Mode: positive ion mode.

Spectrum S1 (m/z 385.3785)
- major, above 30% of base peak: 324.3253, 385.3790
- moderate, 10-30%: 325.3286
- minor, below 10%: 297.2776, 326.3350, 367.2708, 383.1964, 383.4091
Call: C23H49N2O2+; most likely C23H48N2O2 as [M+H]+. No structure assigned. Confidence 0.92. tR 6.7 min.
Fragment ions: 297.2776 = C19H37O2+ | 324.3253 = C21H42NO+ | 385.3790 = C23H49N2O2+ precursor
Chance of each structure for C23H48N2O2 [M+H]+: N,N-dimethyl-3-(octadecanoylamino)propan-1-amine oxide, CCCCCCCCCCCCCCCCCC(=O)NCCC[N+](C)(C)[O-] (21%) | not listed (79%)

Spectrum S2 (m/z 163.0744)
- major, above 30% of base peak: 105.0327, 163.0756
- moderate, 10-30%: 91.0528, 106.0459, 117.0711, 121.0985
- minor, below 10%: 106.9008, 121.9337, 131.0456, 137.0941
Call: C10H11O2+; most likely C10H10O2 as [M+H]+. No structure assigned. Confidence 0.99. tR 6.2 min.
Fragment ions: 91.0528 = C7H7+ | 105.0327 = C7H5O+ | 163.0756 = C10H11O2+ precursor
Chance of each structure for C10H10O2 [M+H]+: Benzoylacetone, CC(=O)CC(=O)c1ccccc1 (44%) | Allyl benzoate, C=CCOC(=O)c1ccccc1 (15%) | 4-methyl-3-phenyloxetan-2-one, CC1OC(=O)C1c1ccccc1 (8%) | not listed (33%)

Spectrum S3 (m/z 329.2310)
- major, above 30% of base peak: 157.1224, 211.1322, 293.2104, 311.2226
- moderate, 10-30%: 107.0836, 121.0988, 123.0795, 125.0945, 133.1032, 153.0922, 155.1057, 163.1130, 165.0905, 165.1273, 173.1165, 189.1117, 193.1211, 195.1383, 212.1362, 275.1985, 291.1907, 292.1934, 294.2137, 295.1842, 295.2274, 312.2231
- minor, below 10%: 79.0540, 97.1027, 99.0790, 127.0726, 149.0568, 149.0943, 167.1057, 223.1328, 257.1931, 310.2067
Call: C18H33O5+; most likely C18H32O5 as [M+H]+. No structure assigned. Confidence 0.81. tR 4.6 min.
Fragment ions: 79.0540 = C6H7+ | 99.0790 = C6H11O+ | 123.0795 = C8H11O+ | 125.0945 = C8H13O+ | 149.0943 = C10H13O+ | 155.1057 = C9H15O2+ | 157.1224 = C9H17O2+ | 165.0905 = C10H13O2+ | 165.1273 = C11H17O+ | 167.1057 = C10H15O2+ | 173.1165 = C9H17O3+ | 189.1117 = C9H17O4+ | 195.1383 = C12H19O2+ | 211.1322 = C12H19O3+ | 275.1985 = C18H27O2+ | 293.2104 = C18H29O3+ | 311.2226 = C18H31O4+

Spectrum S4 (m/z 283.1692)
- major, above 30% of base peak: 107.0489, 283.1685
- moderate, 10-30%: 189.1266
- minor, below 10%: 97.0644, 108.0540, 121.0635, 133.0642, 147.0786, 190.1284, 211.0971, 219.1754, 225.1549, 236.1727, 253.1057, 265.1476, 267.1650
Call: Composition C19H23O2+; not identified further. Confidence 1.00. tR 4.5 min.
Fragment ions: 107.0489 = C7H7O+ | 133.0642 = C9H9O+ | 189.1266 = C13H17O+ | 283.1685 = C19H23O2+ precursor
Chance of each structure for C19H24O3 [M+H-H2O]+: Centrolobol, Oc1ccc(CCCCC(O)CCc2ccc(O)cc2)cc1 (10%) | not listed (90%)

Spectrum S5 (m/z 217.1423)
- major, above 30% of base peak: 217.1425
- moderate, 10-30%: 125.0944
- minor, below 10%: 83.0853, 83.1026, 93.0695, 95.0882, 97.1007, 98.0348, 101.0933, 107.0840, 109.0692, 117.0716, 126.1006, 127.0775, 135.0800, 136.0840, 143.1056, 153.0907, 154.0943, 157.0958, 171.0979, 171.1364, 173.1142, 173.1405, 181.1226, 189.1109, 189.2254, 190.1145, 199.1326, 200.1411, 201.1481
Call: Composition C11H21O4+; not identified further. Confidence 1.00. tR 4.5 min.
Fragment ions: 83.0853 = C6H11+ | 93.0695 = C7H9+ | 97.1007 = C7H13+ | 107.0840 = C8H11+ | 125.0944 = C8H13O+ | 135.0800 = C9H11O+ | 143.1056 = C8H15O2+ | 153.0907 = C9H13O2+ | 171.1364 = C10H19O2+ | 181.1226 = C11H17O2+ | 189.1109 = C9H17O4+ | 199.1326 = C11H19O3+ | 217.1425 = C11H21O4+ precursor

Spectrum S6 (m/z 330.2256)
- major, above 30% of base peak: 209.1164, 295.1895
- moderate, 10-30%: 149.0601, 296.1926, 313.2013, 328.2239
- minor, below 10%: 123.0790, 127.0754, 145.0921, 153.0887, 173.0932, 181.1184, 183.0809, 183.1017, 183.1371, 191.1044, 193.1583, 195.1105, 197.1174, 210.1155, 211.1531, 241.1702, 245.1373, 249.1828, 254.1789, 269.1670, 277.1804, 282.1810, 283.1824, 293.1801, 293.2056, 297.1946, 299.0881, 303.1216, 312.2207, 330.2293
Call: C17H32NO5+; most likely C17H28O5 as [M+NH4]+. No structure assigned. Confidence 0.94. tR 4.0 min.
Fragment ions: 127.0754 = C7H11O2+ | 149.0601 = C9H9O2+ | 183.1371 = C11H19O2+ | 197.1174 = C11H17O3+ | 277.1804 = C17H25O3+ | 295.1895 = C17H27O4+ | 313.2013 = C17H29O5+ | 330.2293 = C17H32NO5+ precursor

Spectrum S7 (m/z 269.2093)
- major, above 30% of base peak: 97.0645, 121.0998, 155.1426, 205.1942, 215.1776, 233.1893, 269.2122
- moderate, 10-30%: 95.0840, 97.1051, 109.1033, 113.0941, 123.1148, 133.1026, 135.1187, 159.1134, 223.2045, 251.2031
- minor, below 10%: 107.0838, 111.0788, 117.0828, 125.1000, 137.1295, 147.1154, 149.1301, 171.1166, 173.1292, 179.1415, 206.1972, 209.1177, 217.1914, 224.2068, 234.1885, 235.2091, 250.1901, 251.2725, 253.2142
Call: Composition C16H29O3+; not identified further. Confidence 0.99. tR 6.2 min.
Fragment ions: 95.0840 = C7H11+ | 97.0645 = C6H9O+ | 111.0788 = C7H11O+ | 121.0998 = C9H13+ | 147.1154 = C11H15+ | 155.1426 = C10H19O+ | 171.1166 = C13H15+ | 179.1415 = C12H19O+ | 205.1942 = C15H25+ | 215.1776 = C16H23+ | 223.2045 = C15H27O+ | 233.1893 = C16H25O+ | 269.2122 = C16H29O3+ precursor

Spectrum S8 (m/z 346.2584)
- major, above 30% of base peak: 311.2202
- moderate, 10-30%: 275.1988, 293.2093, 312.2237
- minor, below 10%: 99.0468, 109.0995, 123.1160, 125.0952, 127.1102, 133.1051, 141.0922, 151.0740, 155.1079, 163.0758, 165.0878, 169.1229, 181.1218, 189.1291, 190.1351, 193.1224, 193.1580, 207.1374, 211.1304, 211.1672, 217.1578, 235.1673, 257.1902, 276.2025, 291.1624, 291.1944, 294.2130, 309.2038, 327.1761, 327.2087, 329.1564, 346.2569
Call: C18H36NO5+; most likely C18H32O5 as [M+NH4]+. No structure assigned. Confidence 0.96. tR 4.0 min.
Fragment ions: 125.0952 = C8H13O+ | 127.1102 = C8H15O+ | 169.1229 = C10H17O2+ | 211.1672 = C13H23O2+ | 235.1673 = C15H23O2+ | 275.1988 = C18H27O2+ | 293.2093 = C18H29O3+ | 311.2202 = C18H31O4+ | 346.2569 = C18H36NO5+ precursor

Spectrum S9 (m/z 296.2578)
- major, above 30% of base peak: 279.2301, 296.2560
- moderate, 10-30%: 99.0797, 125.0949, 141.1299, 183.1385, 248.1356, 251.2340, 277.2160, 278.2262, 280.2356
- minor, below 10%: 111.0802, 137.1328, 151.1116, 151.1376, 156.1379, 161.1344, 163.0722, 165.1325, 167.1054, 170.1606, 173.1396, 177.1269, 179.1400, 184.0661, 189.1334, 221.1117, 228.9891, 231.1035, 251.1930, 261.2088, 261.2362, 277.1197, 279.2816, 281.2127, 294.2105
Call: Composition C18H34NO2+; not identified further. Confidence 0.98. tR 6.1 min.
Fragment ions: 99.0797 = C6H11O+ | 111.0802 = C7H11O+ | 125.0949 = C8H13O+ | 137.1328 = C10H17+ | 151.1116 = C10H15O+ | 156.1379 = C9H18NO+ | 167.1054 = C10H15O2+ | 183.1385 = C11H19O2+ | 251.2340 = C17H31O+ | 279.2301 = C18H31O2+ | 296.2560 = C18H34NO2+ precursor

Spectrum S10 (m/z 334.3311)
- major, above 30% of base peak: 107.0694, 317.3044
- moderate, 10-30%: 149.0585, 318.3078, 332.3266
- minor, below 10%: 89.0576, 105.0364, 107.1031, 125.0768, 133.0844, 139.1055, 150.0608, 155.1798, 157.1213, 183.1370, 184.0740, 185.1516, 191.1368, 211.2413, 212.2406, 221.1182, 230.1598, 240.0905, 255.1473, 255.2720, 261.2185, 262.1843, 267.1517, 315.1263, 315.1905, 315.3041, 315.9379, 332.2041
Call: C19H44NO3+; most likely C19H40O3 as [M+NH4]+. No structure assigned. Confidence 0.90. tR 8.0 min.
Fragment ions: 107.0694 = C4H11O3+ | 155.1798 = C11H23+ | 157.1213 = C9H17O2+ | 317.3044 = C19H41O3+
Chance of each structure for C19H40O3 [M+NH4]+: 2-(2-pentadecoxyethoxy)ethanol, CCCCCCCCCCCCCCCOCCOCCO (30%) | CC(C)CCCCCCCCCCCCOCCOCCO (in silico) (3%) | not listed (67%)

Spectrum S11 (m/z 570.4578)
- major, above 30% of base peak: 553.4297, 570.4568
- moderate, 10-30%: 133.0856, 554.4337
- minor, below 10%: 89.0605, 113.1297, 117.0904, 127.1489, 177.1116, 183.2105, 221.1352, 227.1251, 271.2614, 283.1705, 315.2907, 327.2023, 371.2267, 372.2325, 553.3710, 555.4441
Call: C29H64NO9+; most likely C29H60O9 as [M+NH4]+. No structure assigned. Class: Organooxygen compounds. Confidence 0.96. tR 7.0 min.
Fragment ions: 89.0605 = C4H9O2+ | 133.0856 = C6H13O3+ | 177.1116 = C8H17O4+ | 183.2105 = C13H27+ | 271.2614 = C17H35O2+ | 371.2267 = C16H35O9+ | 553.4297 = C29H61O9+ | 570.4568 = C29H64NO9+ precursor
Chance of each structure for C29H60O9 [M+NH4]+: CCCCCCCCCCCCCOCCOCCOCCOCCOCCOCCOCCOCCO (33%) | CC(C)CCCCCCCCCCOCCOCCOCCOCCOCCOCCOCCOCCO (7%) | not listed (60%)

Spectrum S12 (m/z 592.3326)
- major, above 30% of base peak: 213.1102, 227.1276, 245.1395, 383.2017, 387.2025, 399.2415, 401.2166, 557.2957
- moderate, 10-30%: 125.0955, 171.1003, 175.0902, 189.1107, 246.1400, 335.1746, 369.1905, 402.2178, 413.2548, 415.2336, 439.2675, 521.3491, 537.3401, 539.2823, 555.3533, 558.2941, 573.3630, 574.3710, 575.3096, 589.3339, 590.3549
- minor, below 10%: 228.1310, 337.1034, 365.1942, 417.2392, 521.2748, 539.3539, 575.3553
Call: Composition C28H50NO12+; not identified further. Confidence 0.98. tR 5.1 min.
Fragment ions: 125.0955 = C8H13O+ | 171.1003 = C9H15O3+ | 189.1107 = C9H17O4+ | 213.1102 = C11H17O4+ | 227.1276 = C12H19O4+ | 245.1395 = C15H19NO2+• | 369.1905 = C19H29O7+ | 387.2025 = C19H31O8+ | 401.2166 = C20H33O8+ | 415.2336 = C21H35O8+ | 439.2675 = C24H39O7+ | 521.2748 = C28H41O9+ | 539.2823 = C28H43O10+ | 557.2957 = C28H45O11+

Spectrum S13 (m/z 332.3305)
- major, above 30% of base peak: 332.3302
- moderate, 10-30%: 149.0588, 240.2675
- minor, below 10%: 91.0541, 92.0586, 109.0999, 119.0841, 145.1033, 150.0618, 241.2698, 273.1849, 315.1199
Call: Composition C23H42N+; not identified further. Class: Benzene and substituted derivatives. Confidence 1.00. tR 6.5 min.
Fragment ions: 91.0541 = C7H7+ | 240.2675 = C16H34N+ | 332.3302 = C23H42N+ precursor

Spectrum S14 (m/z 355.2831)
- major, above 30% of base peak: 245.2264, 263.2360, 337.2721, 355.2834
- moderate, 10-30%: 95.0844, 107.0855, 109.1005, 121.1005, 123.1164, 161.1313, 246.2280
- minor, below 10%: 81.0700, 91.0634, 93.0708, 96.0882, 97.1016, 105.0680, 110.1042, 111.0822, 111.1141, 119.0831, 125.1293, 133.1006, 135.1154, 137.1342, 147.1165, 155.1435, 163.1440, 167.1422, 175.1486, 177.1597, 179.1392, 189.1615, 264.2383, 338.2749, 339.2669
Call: C21H38O4, seen as [M+H]+: MG 18:2. The chain is known only by its carbons and double bonds. tR 5.9 min.
Fragment ions: 81.0700 = C6H9+ | 95.0844 = C7H11+ | 97.1016 = C7H13+ | 107.0855 = C8H11+ | 109.1005 = C8H13+ | 121.1005 = C9H13+ | 123.1164 = C9H15+ | 133.1006 = C10H13+ | 135.1154 = C10H15+ | 147.1165 = C11H15+ | 155.1435 = C10H19O+ | 161.1313 = C12H17+ | 175.1486 = C13H19+ | 245.2264 = C18H29+ | 263.2360 = C18H31O+ | 337.2721 = C21H37O3+ | 355.2834 = C21H39O4+ precursor

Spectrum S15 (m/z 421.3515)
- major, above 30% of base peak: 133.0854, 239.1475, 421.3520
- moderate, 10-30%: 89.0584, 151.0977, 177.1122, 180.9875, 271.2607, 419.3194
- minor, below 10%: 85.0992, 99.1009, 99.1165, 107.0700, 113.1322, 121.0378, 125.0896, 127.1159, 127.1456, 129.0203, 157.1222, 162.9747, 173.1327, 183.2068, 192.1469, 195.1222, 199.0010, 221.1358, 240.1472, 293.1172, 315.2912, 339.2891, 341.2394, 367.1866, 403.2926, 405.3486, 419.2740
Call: C23H49O6+; most likely C23H48O6 as [M+H]+. No structure assigned. Class: Organooxygen compounds. Confidence 0.91. tR 7.1 min.
Fragment ions: 99.1165 = C7H15+ | 107.0700 = C4H11O3+ | 113.1322 = C8H17+ | 157.1222 = C9H17O2+ | 173.1327 = C13H17+ | 195.1222 = C8H19O5+ | 239.1475 = C10H23O6+ | 271.2607 = C17H35O2+ | 339.2891 = C21H39O3+ | 421.3520 = C23H49O6+ precursor
Chance of each structure for C23H48O6 [M+H]+: 2-[2-[2-[2-(2-tridecoxyethoxy)ethoxy]ethoxy]ethoxy]ethanol, CCCCCCCCCCCCCOCCOCCOCCOCCOCCO (46%) | CC(C)CC(C)CC(C)CC(C)COCCOCCOCCOCCOCCO (4%) | CC(C)CC(C)CCCC(C)CCOCCOCCOCCOCCOCCO (3%) | not listed (47%)

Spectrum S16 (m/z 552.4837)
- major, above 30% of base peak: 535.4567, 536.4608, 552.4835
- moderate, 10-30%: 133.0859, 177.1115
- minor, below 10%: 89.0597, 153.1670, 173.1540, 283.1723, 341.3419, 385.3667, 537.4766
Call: C30H66NO7+; most likely C30H62O7 as [M+NH4]+. No structure assigned. Class: Organooxygen compounds. Confidence 0.96. tR 8.9 min.
Fragment ions: 283.1723 = C12H27O7+ | 535.4567 = C30H63O7+ | 552.4835 = C30H66NO7+ precursor
Chance of each structure for C30H62O7 [M+NH4]+: CCCCCCCCCCCCCCCCCCOCCOCCOCCOCCOCCOCCO (49%) | not listed (51%)

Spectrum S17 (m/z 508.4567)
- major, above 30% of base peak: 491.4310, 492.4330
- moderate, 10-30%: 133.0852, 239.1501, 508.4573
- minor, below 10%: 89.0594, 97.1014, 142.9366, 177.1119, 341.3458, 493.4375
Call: C28H62NO6+; most likely C28H58O6 as [M+NH4]+. No structure assigned. Class: Organooxygen compounds. Confidence 0.99. tR 8.9 min.
Fragment ions: 491.4310 = C28H59O6+ | 508.4573 = C28H62NO6+ precursor
Chance of each structure for C28H58O6 [M+NH4]+: 2-[2-[2-[2-(2-octadecoxyethoxy)ethoxy]ethoxy]ethoxy]ethanol, CCCCCCCCCCCCCCCCCCOCCOCCOCCOCCOCCO (44%) | not listed (56%)

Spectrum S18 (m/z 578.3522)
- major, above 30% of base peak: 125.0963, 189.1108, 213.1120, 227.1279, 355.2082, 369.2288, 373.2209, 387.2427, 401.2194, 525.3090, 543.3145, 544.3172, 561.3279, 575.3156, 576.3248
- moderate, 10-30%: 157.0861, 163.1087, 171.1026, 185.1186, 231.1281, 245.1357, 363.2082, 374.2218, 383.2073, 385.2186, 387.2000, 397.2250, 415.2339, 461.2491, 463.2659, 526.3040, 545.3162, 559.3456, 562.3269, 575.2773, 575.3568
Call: Composition C28H52NO11+; not identified further. Confidence 0.93. tR 5.2 min.
Fragment ions: 125.0963 = C8H13O+ | 157.0861 = C8H13O3+ | 171.1026 = C12H13N+• | 185.1186 = C13H15N+• | 189.1108 = C9H17O4+ | 213.1120 = C11H17O4+ | 227.1279 = C12H19O4+ | 245.1357 = C12H21O5+ | 355.2082 = C19H31O6+ | 373.2209 = C19H33O7+ | 385.2186 = C20H33O7+ | 387.2000 = C19H31O8+ | 415.2339 = C21H35O8+ | 461.2491 = C26H37O7+ | 463.2659 = C26H39O7+ | 543.3145 = C28H47O10+ | 561.3279 = C28H49O11+

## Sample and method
Study organism: Homo sapiens
Instrument: maXis
Preparation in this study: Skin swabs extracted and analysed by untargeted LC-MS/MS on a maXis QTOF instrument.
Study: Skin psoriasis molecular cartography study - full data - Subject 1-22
Keywords: Skin, Psoriasis
